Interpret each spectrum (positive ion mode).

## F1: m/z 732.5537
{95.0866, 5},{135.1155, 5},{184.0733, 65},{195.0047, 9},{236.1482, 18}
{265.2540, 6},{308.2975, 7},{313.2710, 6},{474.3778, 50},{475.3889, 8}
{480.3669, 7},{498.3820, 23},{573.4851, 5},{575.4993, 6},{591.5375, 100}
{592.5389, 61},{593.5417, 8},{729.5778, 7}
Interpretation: Composition C40H79NO8P+; not identified further. RT = 567 s.
Peak formulas, by exact mass: m/z 95.0866 C7H11+; m/z 195.0047 C5H8O6P+; m/z 236.1482 C10H22NO5+; m/z 265.2540 C18H33O+; m/z 475.3889 C27H56O4P+; m/z 480.3669 C28H50NO5+; m/z 573.4851 C37H65O4+ loss of C3H14NO4P; m/z 575.4993 C37H67O4+ loss of C3H12NO4P; m/z 591.5375 C38H71O4+ loss of C2H8NO4P; m/z 592.5389 C34H75NO4P+ loss of C6H4O4

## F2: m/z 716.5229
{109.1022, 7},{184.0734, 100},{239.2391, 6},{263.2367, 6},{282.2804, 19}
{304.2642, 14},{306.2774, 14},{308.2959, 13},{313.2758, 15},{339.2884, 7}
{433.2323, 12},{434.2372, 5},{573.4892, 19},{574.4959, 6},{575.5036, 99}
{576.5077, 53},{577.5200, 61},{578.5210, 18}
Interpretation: Composition C39H75NO8P+; not identified further. RT = 560 s.
Peak formulas, by exact mass: m/z 109.1022 C8H13+; m/z 263.2367 C18H31O+; m/z 282.2804 C18H36NO+; m/z 304.2642 C20H34NO+; m/z 306.2774 C20H36NO+; m/z 308.2959 C20H38NO+; m/z 339.2884 C21H39O3+; m/z 433.2323 C21H38O7P+; m/z 573.4892 C37H65O4+ loss of C2H10NO4P; m/z 574.4959 C33H69NO4P+ loss of C6H6O4; m/z 575.5036 C37H67O4+ loss of C2H8NO4P; m/z 576.5077 C33H71NO4P+ loss of C6H4O4; m/z 577.5200 C37H69O4+ loss of C2H6NO4P

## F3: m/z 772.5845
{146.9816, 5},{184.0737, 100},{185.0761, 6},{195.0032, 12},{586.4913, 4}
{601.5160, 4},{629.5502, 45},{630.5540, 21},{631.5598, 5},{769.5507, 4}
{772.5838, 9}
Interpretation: Likely formula C43H82NO8P ([M+H]+, ion C43H83NO8P+). RT = 570 s.
Peak formulas, by exact mass: m/z 601.5160 C39H69O4+ loss of C4H14NO4P; m/z 629.5502 C41H73O4+ loss of C2H10NO4P; m/z 772.5838 precursor

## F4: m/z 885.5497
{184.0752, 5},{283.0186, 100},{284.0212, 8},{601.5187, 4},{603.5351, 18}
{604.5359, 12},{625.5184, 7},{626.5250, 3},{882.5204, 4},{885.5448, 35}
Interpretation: Likely formula C45H83O13P ([M+Na]+, ion C45H83NaO13P+). RT = 577 s.
Peak formulas, by exact mass: m/z 283.0186 C6H13NaO9P+; m/z 885.5448 precursor

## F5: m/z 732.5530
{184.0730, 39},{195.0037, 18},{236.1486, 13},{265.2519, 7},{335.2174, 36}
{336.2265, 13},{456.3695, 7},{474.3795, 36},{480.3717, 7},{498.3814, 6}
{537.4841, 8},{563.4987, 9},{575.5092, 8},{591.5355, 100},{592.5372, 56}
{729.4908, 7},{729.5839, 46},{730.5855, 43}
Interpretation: Composition C40H79NO8P+; not identified further. RT = 598 s.
Peak formulas, by exact mass: m/z 236.1486 C10H22NO5+; m/z 265.2519 C18H33O+; m/z 456.3695 C26H50NO5+; m/z 537.4841 C34H65O4+ loss of C6H14NO4P; m/z 591.5355 C38H71O4+ loss of C2H8NO4P

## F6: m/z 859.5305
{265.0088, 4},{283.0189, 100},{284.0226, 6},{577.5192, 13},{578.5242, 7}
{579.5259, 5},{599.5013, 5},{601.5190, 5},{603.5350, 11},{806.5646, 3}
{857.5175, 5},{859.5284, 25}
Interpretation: Likely formula C43H81O13P ([M+Na]+, ion C43H81NaO13P+). RT = 489 s.
Peak formulas, by exact mass: m/z 283.0189 C6H13NaO9P+; m/z 859.5284 precursor

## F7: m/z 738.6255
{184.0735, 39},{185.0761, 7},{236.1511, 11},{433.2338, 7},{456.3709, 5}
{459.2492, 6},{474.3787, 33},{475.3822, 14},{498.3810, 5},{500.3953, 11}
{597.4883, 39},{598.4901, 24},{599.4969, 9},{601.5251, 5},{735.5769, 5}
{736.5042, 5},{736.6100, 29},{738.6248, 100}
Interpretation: Level 3: DGTS 34:1 | C44H83NO7 | [M+H]+. RT = 606 s.
Peak formulas, by exact mass: m/z 456.3709 C26H50NO5+; m/z 474.3787 C26H52NO6+; m/z 498.3810 C28H52NO6+; m/z 500.3953 C28H54NO6+; m/z 738.6248 precursor

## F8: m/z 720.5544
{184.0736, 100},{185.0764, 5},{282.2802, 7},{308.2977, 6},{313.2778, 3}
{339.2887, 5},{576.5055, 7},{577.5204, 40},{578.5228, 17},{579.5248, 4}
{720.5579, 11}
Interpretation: phosphatidylcholine; PC 31:0; C39H78NO8P; [M+H]+. RT = 541 s.
Peak formulas, by exact mass: m/z 282.2802 C18H36NO+; m/z 339.2887 C21H39O3+; m/z 577.5204 C37H69O4+ loss of C2H10NO4P; m/z 720.5579 precursor

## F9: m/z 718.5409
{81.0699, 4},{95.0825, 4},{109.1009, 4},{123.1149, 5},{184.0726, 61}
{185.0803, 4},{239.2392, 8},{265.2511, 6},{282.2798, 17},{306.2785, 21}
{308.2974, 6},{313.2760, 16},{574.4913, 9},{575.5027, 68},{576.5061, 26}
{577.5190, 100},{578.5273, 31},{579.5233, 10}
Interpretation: Composition C39H77NO8P+; not identified further. RT = 525 s.
Peak formulas, by exact mass: m/z 109.1009 C8H13+; m/z 185.0803 C9H13O4+; m/z 265.2511 C18H33O+; m/z 282.2798 C18H36NO+; m/z 306.2785 C20H36NO+; m/z 313.2760 C22H35N+•; m/z 575.5027 C37H67O4+ loss of C2H10NO4P; m/z 577.5190 C37H69O4+ loss of C2H8NO4P; m/z 578.5273 C33H73NO4P+ loss of C6H4O4

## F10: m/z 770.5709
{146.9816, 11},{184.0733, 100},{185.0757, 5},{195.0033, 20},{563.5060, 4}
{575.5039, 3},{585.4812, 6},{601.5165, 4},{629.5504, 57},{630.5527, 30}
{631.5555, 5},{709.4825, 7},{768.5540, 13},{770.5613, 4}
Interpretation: Composition C43H81NO8P+; not identified further. RT = 567 s.
Peak formulas, by exact mass: m/z 563.5060 C36H67O4+; m/z 601.5165 C39H69O4+ loss of C4H12NO4P; m/z 629.5504 C41H73O4+ loss of C2H8NO4P; m/z 770.5613 precursor

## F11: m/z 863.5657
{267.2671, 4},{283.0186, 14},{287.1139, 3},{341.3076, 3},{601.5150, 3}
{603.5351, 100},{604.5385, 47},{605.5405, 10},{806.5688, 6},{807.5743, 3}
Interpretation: Likely formula C45H83O13P ([M+H]+, ion C45H84O13P+). RT = 578 s.
Peak formulas, by exact mass: m/z 603.5351 C39H71O4+

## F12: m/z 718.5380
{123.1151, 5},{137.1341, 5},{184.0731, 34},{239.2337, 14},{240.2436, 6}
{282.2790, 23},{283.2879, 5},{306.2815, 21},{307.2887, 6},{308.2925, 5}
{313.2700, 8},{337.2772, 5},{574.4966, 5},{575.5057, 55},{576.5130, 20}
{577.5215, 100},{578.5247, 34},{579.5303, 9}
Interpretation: Composition C39H77NO8P+; not identified further. Class: Glycerophospholipids. RT = 499 s.
Peak formulas, by exact mass: m/z 282.2790 C18H36NO+; m/z 308.2925 C20H38NO+; m/z 574.4966 C33H69NO4P+ loss of C6H8O4; m/z 575.5057 C37H67O4+ loss of C2H10NO4P; m/z 576.5130 C33H71NO4P+ loss of C6H6O4; m/z 577.5215 C37H69O4+ loss of C2H8NO4P

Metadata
Mass spectrometer: maXis
Study design: Untargeted LC-MS/MS metabolomics of a wide range of fruit, vegetable and other plant foods extracted with ethanol, as part of the Global FoodOmics project. Runs are single food items, with solvent blanks and standard mixes; no treatment comparison is intended.
Method: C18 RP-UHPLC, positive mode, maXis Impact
Run type: blank
Dataset: GFOP - Food - Plate20 fruit/veg
MassIVE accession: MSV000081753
